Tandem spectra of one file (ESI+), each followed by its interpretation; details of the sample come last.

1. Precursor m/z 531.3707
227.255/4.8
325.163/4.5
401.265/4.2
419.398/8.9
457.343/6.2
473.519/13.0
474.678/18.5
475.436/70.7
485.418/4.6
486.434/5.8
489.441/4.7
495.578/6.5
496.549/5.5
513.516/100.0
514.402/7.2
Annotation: No confident match or formula. Retention time: 2122 s.

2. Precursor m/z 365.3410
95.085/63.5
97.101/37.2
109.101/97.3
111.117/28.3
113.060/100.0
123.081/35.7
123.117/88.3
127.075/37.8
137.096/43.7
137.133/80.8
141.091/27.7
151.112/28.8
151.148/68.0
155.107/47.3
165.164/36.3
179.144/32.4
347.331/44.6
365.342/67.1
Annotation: Composition C24H45O2+; not identified further. Retention time: 2150 s.
Peaks: 95.085 = C7H11+ | 97.101 = C7H13+ | 109.101 = C8H13+ | 111.117 = C8H15+ | 113.060 = C6H9O2+ | 123.081 = C8H11O+ | 123.117 = C9H15+ | 127.075 = C7H11O2+ | 137.096 = C9H13O+ | 137.133 = C10H17+ | 141.091 = C8H13O2+ | 151.112 = C10H15O+ | 151.148 = C11H19+ | 155.107 = C9H15O2+ | 165.164 = C12H21+ | 179.144 = C12H19O+ | 347.331 = C24H43O+ (loss of H2O) | 365.342 = precursor

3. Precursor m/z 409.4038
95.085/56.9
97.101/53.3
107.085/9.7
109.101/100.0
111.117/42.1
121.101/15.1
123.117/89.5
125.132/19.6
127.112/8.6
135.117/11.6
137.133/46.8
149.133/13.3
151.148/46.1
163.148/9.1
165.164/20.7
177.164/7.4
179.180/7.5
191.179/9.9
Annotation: Ion C27H53O2+, likely [M+H]+ of C27H52O2; structure open. Retention time: 2181 s.
Peaks: 95.085 = C7H11+ | 97.101 = C7H13+ | 107.085 = C8H11+ | 109.101 = C8H13+ | 111.117 = C8H15+ | 121.101 = C9H13+ | 123.117 = C9H15+ | 125.132 = C9H17+ | 127.112 = C8H15O+ | 135.117 = C10H15+ | 137.133 = C10H17+ | 149.133 = C11H17+ | 151.148 = C11H19+ | 163.148 = C12H19+ | 165.164 = C12H21+ | 177.164 = C13H21+ | 179.180 = C13H23+ | 191.179 = C14H23+

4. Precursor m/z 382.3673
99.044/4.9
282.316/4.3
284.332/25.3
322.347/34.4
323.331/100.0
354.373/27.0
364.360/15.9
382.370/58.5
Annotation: Ion C24H48NO2+, likely [M+H]+ of C24H47NO2; structure open. Retention time: 2189 s.
Peaks: 99.044 = C5H7O2+ | 282.316 = C19H40N+ | 284.332 = C19H42N+ (loss of C5H6O2) | 322.347 = C22H44N+ (loss of C2H4O2) | 323.331 = C22H43O+ (loss of C2H5NO) | 354.373 = C23H48NO+ (loss of CO) | 382.370 = precursor

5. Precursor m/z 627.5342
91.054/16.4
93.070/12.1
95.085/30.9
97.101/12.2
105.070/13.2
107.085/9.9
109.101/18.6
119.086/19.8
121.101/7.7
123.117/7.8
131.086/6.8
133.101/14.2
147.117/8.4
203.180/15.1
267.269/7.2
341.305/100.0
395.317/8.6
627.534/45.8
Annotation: Ion C41H71O4+, likely [M+H-H2O]+ of C41H72O5; structure open. Likely class: Glycerolipids. Retention time: 2195 s.
Peaks: 91.054 = C7H7+ | 93.070 = C7H9+ | 95.085 = C7H11+ | 97.101 = C7H13+ | 105.070 = C8H9+ | 107.085 = C8H11+ | 109.101 = C8H13+ | 119.086 = C9H11+ | 121.101 = C9H13+ | 123.117 = C9H15+ | 131.086 = C10H11+ | 133.101 = C10H13+ | 147.117 = C11H15+ | 203.180 = C15H23+ | 267.269 = C18H35O+ | 341.305 = C21H41O3+ | 395.317 = C24H43O4+ | 627.534 = precursor

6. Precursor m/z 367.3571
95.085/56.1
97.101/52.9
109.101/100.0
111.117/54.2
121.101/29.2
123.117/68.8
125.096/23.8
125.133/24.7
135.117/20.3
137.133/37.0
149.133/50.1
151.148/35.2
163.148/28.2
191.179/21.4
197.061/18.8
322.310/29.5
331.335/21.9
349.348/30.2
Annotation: Ion C24H47O2+, likely [M+H]+ of C24H46O2; structure open. Retention time: 2203 s.
Peaks: 95.085 = C7H11+ | 97.101 = C7H13+ | 109.101 = C8H13+ | 111.117 = C8H15+ | 121.101 = C9H13+ | 123.117 = C9H15+ | 125.096 = C8H13O+ | 125.133 = C9H17+ | 135.117 = C10H15+ | 137.133 = C10H17+ | 149.133 = C11H17+ | 151.148 = C11H19+ | 163.148 = C12H19+ | 191.179 = C14H23+ | 331.335 = C24H43+ (loss of 2 H2O) | 349.348 = C24H45O+ (loss of H2O)

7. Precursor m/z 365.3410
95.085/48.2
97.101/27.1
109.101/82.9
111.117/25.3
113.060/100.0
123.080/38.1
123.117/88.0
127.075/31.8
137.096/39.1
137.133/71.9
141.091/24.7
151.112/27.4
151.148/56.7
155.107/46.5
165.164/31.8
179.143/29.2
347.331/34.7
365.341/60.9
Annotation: Composition C24H45O2+; not identified further. Retention time: 2215 s.
Peaks: 95.085 = C7H11+ | 97.101 = C7H13+ | 109.101 = C8H13+ | 111.117 = C8H15+ | 113.060 = C6H9O2+ | 123.080 = C8H11O+ | 123.117 = C9H15+ | 127.075 = C7H11O2+ | 137.096 = C9H13O+ | 137.133 = C10H17+ | 141.091 = C8H13O2+ | 151.112 = C10H15O+ | 151.148 = C11H19+ | 155.107 = C9H15O2+ | 165.164 = C12H21+ | 179.143 = C12H19O+ | 347.331 = C24H43O+ (loss of H2O) | 365.341 = precursor

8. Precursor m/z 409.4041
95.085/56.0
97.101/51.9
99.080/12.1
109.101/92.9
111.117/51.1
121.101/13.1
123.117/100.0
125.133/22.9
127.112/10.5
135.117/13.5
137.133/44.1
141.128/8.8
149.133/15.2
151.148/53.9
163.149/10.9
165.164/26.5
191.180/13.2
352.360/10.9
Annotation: Ion C27H53O2+, likely [M+H]+ of C27H52O2; structure open. Retention time: 2255 s.
Peaks: 95.085 = C7H11+ | 97.101 = C7H13+ | 99.080 = C6H11O+ | 109.101 = C8H13+ | 111.117 = C8H15+ | 121.101 = C9H13+ | 123.117 = C9H15+ | 125.133 = C9H17+ | 127.112 = C8H15O+ | 135.117 = C10H15+ | 137.133 = C10H17+ | 141.128 = C9H17O+ | 149.133 = C11H17+ | 151.148 = C11H19+ | 163.149 = C12H19+ | 165.164 = C12H21+ | 191.180 = C14H23+

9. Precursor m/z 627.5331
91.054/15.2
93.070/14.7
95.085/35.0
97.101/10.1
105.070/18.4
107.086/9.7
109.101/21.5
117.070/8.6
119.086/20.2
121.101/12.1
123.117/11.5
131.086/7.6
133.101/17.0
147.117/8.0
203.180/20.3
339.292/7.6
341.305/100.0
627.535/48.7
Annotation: Ion C41H71O4+, likely [M+H-H2O]+ of C41H72O5; structure open. Likely class: Glycerolipids. Retention time: 2258 s.
Peaks: 91.054 = C7H7+ | 93.070 = C7H9+ | 95.085 = C7H11+ | 97.101 = C7H13+ | 105.070 = C8H9+ | 107.086 = C8H11+ | 109.101 = C8H13+ | 117.070 = C9H9+ | 119.086 = C9H11+ | 121.101 = C9H13+ | 123.117 = C9H15+ | 131.086 = C10H11+ | 133.101 = C10H13+ | 147.117 = C11H15+ | 203.180 = C15H23+ | 341.305 = C21H41O3+ | 627.535 = precursor

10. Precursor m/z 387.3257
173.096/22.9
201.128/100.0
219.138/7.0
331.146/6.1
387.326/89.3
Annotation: Ion formula probably C26H43O2+. Retention time: 2262 s.
Peaks: 173.096 = C12H13O+ | 201.128 = C14H17O+ | 219.138 = C14H19O2+ | 387.326 = precursor

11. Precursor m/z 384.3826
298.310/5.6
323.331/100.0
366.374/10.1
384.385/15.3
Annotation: Ion C24H50NO2+, likely [M+H]+ of C24H49NO2; structure open. Retention time: 2269 s.
Peaks: 298.310 = C19H40NO+ (loss of C5H10O) | 323.331 = C22H43O+ (loss of C2H7NO) | 366.374 = C24H48NO+ (loss of H2O) | 384.385 = precursor
Ranked candidates for C24H49NO2 [M+H]+: 29% NAE 22:0, CCCCCCCCCCCCCCCCCCCCCC(=O)NCCO | 71% something else

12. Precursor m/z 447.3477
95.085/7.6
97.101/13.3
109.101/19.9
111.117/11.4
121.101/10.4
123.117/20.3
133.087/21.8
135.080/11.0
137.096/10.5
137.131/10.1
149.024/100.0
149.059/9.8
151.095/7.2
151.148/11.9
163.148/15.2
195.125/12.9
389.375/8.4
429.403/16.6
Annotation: Composition C28H47O4+; not identified further. Likely class: Benzene and substituted derivatives. Retention time: 2271 s.
Peaks: 95.085 = C7H11+ | 97.101 = C7H13+ | 109.101 = C8H13+ | 111.117 = C8H15+ | 121.101 = C9H13+ | 123.117 = C9H15+ | 135.080 = C9H11O+ | 137.096 = C9H13O+ | 149.024 = C8H5O3+ | 149.059 = C9H9O2+ | 151.148 = C11H19+ | 163.148 = C12H19+

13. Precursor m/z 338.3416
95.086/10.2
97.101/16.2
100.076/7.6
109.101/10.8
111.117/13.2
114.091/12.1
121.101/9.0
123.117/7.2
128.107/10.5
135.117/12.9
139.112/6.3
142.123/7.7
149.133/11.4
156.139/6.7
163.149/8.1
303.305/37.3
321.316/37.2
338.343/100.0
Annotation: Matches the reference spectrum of FA 22:1 amide: C22H43NO, ion [M+H]+. Compound class: fatty acid amide. Retention time: 2272 s.
Peaks: 97.101 = C7H13+ | 109.101 = C8H13+ | 111.117 = C8H15+ | 114.091 = C6H12NO+ | 121.101 = C9H13+ | 123.117 = C9H15+ | 128.107 = C7H14NO+ | 135.117 = C10H15+ | 139.112 = C9H15O+ | 142.123 = C8H16NO+ | 149.133 = C11H17+ | 156.139 = C9H18NO+ | 163.149 = C12H19+ | 303.305 = C22H39+ (loss of H2O + NH3) | 321.316 = C22H41O+ (loss of NH3) | 338.343 = precursor

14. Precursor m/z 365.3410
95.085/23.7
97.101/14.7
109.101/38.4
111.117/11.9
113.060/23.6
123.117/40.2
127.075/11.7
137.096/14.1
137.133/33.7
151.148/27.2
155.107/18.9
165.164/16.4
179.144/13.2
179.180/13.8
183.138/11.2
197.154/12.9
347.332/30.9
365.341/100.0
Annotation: Composition C24H45O2+; not identified further. Retention time: 2281 s.
Peaks: 95.085 = C7H11+ | 97.101 = C7H13+ | 109.101 = C8H13+ | 111.117 = C8H15+ | 113.060 = C6H9O2+ | 123.117 = C9H15+ | 127.075 = C7H11O2+ | 137.096 = C9H13O+ | 137.133 = C10H17+ | 151.148 = C11H19+ | 155.107 = C9H15O2+ | 165.164 = C12H21+ | 179.144 = C12H19O+ | 179.180 = C13H23+ | 183.138 = C11H19O2+ | 197.154 = C12H21O2+ | 347.332 = C24H43O+ (loss of H2O) | 365.341 = precursor

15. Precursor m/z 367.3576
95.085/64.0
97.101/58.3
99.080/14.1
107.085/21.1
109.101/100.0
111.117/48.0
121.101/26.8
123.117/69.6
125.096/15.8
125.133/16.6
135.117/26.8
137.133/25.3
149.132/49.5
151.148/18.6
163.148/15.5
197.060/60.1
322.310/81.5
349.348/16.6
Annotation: Ion C24H47O2+, likely [M+H]+ of C24H46O2; structure open. Retention time: 2285 s.
Peaks: 95.085 = C7H11+ | 97.101 = C7H13+ | 99.080 = C6H11O+ | 107.085 = C8H11+ | 109.101 = C8H13+ | 111.117 = C8H15+ | 121.101 = C9H13+ | 123.117 = C9H15+ | 125.096 = C8H13O+ | 125.133 = C9H17+ | 135.117 = C10H15+ | 137.133 = C10H17+ | 149.132 = C11H17+ | 151.148 = C11H19+ | 163.148 = C12H19+ | 349.348 = C24H45O+ (loss of H2O)

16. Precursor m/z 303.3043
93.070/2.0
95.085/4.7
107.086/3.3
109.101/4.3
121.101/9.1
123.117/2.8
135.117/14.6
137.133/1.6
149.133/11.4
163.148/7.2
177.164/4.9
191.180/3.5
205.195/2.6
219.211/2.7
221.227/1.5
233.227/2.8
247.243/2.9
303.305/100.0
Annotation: Composition C22H39+; not identified further. Retention time: 2308 s.
Peaks: 93.070 = C7H9+ | 95.085 = C7H11+ | 107.086 = C8H11+ | 109.101 = C8H13+ | 121.101 = C9H13+ | 123.117 = C9H15+ | 135.117 = C10H15+ | 137.133 = C10H17+ | 149.133 = C11H17+ | 163.148 = C12H19+ | 177.164 = C13H21+ | 191.180 = C14H23+ | 205.195 = C15H25+ (loss of C7H14) | 219.211 = C16H27+ (loss of C6H12) | 221.227 = C16H29+ (loss of C6H10) | 233.227 = C17H29+ (loss of C5H10) | 247.243 = C18H31+ (loss of C4H8) | 303.305 = precursor
Ranked candidates for C22H38 [M+H]+: 11% CCC=CCC=CCC=CCC=CCCCCCCCCC (in silico) | 89% something else

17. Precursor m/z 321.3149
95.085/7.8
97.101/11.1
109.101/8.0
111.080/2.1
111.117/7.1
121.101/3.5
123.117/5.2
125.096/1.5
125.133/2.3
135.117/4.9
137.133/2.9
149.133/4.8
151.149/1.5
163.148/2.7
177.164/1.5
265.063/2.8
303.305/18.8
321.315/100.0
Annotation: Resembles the [M+H-H2O]+ spectrum of Lactobacillic acid (CCCCCCC1CC1CCCCCCCCCC(=O)O, m/z 279.2682); the precursor differs by +C3H6. Ion formula C22H41O+. Retention time: 2312 s.
Peaks: 95.085 = C7H11+ | 97.101 = C7H13+ | 109.101 = C8H13+ | 111.080 = C7H11O+ | 111.117 = C8H15+ | 121.101 = C9H13+ | 123.117 = C9H15+ | 125.096 = C8H13O+ | 125.133 = C9H17+ | 135.117 = C10H15+ | 137.133 = C10H17+ | 149.133 = C11H17+ | 151.149 = C11H19+ | 163.148 = C12H19+ | 177.164 = C13H21+ | 303.305 = C22H39+ (loss of H2O) | 321.315 = precursor

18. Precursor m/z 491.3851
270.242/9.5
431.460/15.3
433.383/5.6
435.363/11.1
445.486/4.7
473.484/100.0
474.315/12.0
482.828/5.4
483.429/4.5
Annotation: Unknown. Retention time: 2332 s.

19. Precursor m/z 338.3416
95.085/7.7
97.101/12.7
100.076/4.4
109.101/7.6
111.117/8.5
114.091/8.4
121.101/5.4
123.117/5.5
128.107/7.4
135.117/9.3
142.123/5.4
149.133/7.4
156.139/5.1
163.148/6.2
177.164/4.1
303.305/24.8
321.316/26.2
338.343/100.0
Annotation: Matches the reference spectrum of FA 22:1 amide: C22H43NO, ion [M+H]+. Belongs to fatty acid amide. Retention time: 2340 s.
Peaks: 97.101 = C7H13+ | 109.101 = C8H13+ | 111.117 = C8H15+ | 114.091 = C6H12NO+ | 121.101 = C9H13+ | 123.117 = C9H15+ | 128.107 = C7H14NO+ | 135.117 = C10H15+ | 142.123 = C8H16NO+ | 149.133 = C11H17+ | 156.139 = C9H18NO+ | 163.148 = C12H19+ | 177.164 = C13H21+ | 303.305 = C22H39+ (loss of H2O + NH3) | 321.316 = C22H41O+ (loss of NH3) | 338.343 = precursor

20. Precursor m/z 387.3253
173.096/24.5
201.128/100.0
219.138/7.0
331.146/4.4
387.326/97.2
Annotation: Ion formula probably C26H43O2+. Retention time: 2390 s.
Peaks: 173.096 = C12H13O+ | 201.128 = C14H17O+ | 219.138 = C14H19O2+ | 387.326 = precursor

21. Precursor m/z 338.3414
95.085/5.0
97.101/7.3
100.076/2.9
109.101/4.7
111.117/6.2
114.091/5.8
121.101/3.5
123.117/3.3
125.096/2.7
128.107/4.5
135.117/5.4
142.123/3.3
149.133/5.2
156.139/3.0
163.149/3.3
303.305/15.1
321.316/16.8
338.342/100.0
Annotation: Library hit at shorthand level: FA 22:1 amide | C22H43NO | [M+H]+. Class: fatty acid amide. Retention time: 2403 s.
Peaks: 97.101 = C7H13+ | 109.101 = C8H13+ | 111.117 = C8H15+ | 114.091 = C6H12NO+ | 121.101 = C9H13+ | 123.117 = C9H15+ | 128.107 = C7H14NO+ | 135.117 = C10H15+ | 142.123 = C8H16NO+ | 149.133 = C11H17+ | 156.139 = C9H18NO+ | 163.149 = C12H19+ | 303.305 = C22H39+ (loss of H2O + NH3) | 321.316 = C22H41O+ (loss of NH3) | 338.342 = precursor

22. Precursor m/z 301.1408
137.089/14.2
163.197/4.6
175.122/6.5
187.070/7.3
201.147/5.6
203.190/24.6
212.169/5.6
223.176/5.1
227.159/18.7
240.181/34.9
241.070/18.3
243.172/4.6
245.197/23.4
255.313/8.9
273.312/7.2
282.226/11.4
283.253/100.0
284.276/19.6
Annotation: No confident match or formula. Retention time: 2405 s.

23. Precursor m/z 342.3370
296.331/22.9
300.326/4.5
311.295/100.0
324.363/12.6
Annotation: Composition C21H44NO2+; not identified further. Retention time: 2432 s.
Peaks: 296.331 = C20H42N+ (loss of CH2O2) | 300.326 = C19H42NO+ (loss of C2H2O) | 311.295 = C20H39O2+ (loss of CH5N)

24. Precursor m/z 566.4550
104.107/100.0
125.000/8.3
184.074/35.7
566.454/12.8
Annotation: Composition C30H65NO6P+; not identified further. Likely class: Glycerophospholipids. Retention time: 2436 s.
Peaks: 104.107 = C5H14NO+ | 125.000 = C2H6O4P+ | 184.074 = C5H15NO4P+ | 566.454 = precursor

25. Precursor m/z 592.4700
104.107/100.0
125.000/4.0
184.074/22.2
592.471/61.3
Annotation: [M+H]+ of LPC O-24:1, C32H66NO6P. Retention time: 2440 s.
Peaks: 104.107 = C5H14NO+ | 125.000 = C2H6O4P+ | 184.074 = C5H15NO4P+ | 592.471 = precursor

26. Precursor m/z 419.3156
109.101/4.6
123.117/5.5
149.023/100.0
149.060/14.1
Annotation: Ion C26H43O4+, likely [M+H]+ of C26H42O4; structure open. Likely class: Benzene and substituted derivatives. Retention time: 2474 s.
Peaks: 109.101 = C8H13+ | 123.117 = C9H15+ | 149.023 = C8H5O3+ | 149.060 = C9H9O2+
Ranked candidates for C26H42O4 [M+H]+: 24% Diisononyl phthalate, CC(C)CCCCCCOC(=O)c1ccccc1C(=O)OCCCCCCC(C)C | 7% 2-(16-methylheptadecoxycarbonyl)benzoic acid, CC(C)CCCCCCCCCCCCCCCOC(=O)c1ccccc1C(=O)O | 6% 2-octadecoxycarbonylbenzoic acid, CCCCCCCCCCCCCCCCCCOC(=O)c1ccccc1C(=O)O | 4% Octyl decyl phthalate, CCCCCCCCCCOC(=O)c1ccccc1C(=O)OCCCCCCCC | 3% bis(2,3-dimethylheptan-2-yl) benzene-1,2-dicarboxylate, CCCCC(C)C(C)(C)OC(=O)c1ccccc1C(=O)OC(C)(C)C(C)CCCC | 56% something else

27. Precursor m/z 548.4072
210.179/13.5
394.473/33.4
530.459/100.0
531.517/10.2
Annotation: No confident match or formula. Retention time: 2492 s.

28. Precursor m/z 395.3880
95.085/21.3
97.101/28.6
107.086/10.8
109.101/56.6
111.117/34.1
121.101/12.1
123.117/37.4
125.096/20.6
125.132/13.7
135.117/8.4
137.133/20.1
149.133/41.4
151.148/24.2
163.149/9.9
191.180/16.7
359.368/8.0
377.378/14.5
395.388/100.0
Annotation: Ion C26H51O2+, likely [M+H]+ of C26H50O2; structure open. Retention time: 2525 s.
Peaks: 95.085 = C7H11+ | 97.101 = C7H13+ | 107.086 = C8H11+ | 109.101 = C8H13+ | 111.117 = C8H15+ | 121.101 = C9H13+ | 123.117 = C9H15+ | 125.096 = C8H13O+ | 125.132 = C9H17+ | 135.117 = C10H15+ | 137.133 = C10H17+ | 149.133 = C11H17+ | 151.148 = C11H19+ | 163.149 = C12H19+ | 191.180 = C14H23+ | 359.368 = C26H47+ (loss of 2 H2O) | 377.378 = C26H49O+ (loss of H2O) | 395.388 = precursor

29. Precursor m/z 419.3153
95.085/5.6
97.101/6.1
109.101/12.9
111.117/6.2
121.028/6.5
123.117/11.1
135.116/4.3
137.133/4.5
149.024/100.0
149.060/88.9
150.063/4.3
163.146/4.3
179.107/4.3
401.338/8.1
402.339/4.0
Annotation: Ion C26H43O4+, likely [M+H]+ of C26H42O4; structure open. Likely class: Benzene and substituted derivatives. Retention time: 2537 s.
Peaks: 95.085 = C7H11+ | 97.101 = C7H13+ | 109.101 = C8H13+ | 111.117 = C8H15+ | 121.028 = C7H5O2+ | 123.117 = C9H15+ | 137.133 = C10H17+ | 149.024 = C8H5O3+ | 149.060 = C9H9O2+ | 179.107 = C11H15O2+
Ranked candidates for C26H42O4 [M+H]+: 24% Diisononyl phthalate, CC(C)CCCCCCOC(=O)c1ccccc1C(=O)OCCCCCCC(C)C | 7% 2-(16-methylheptadecoxycarbonyl)benzoic acid, CC(C)CCCCCCCCCCCCCCCOC(=O)c1ccccc1C(=O)O | 6% 2-octadecoxycarbonylbenzoic acid, CCCCCCCCCCCCCCCCCCOC(=O)c1ccccc1C(=O)O | 4% Octyl decyl phthalate, CCCCCCCCCCOC(=O)c1ccccc1C(=O)OCCCCCCCC | 3% bis(2,3-dimethylheptan-2-yl) benzene-1,2-dicarboxylate, CCCCC(C)C(C)(C)OC(=O)c1ccccc1C(=O)OC(C)(C)C(C)CCCC | 56% something else

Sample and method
Organism or sample type: Homo sapiens
Instrument: LTQ Orbitrap Velos
Study design: Primary human microvascular endothelial cells were infected with icMERS-CoV or mock-treated, and lipids were profiled over a 0 to 48 h time course. The design compares infected cells with time-matched mock controls to capture the host lipidome response.
Run details: method: lipidomics, positive mode, HSS T3 column, LTQ Orbitrap Velos; time: 0 h; extract: MPLEx chloroform phase (lipids); treatment: mock infection; material: primary human microvascular endothelial cells
Dataset: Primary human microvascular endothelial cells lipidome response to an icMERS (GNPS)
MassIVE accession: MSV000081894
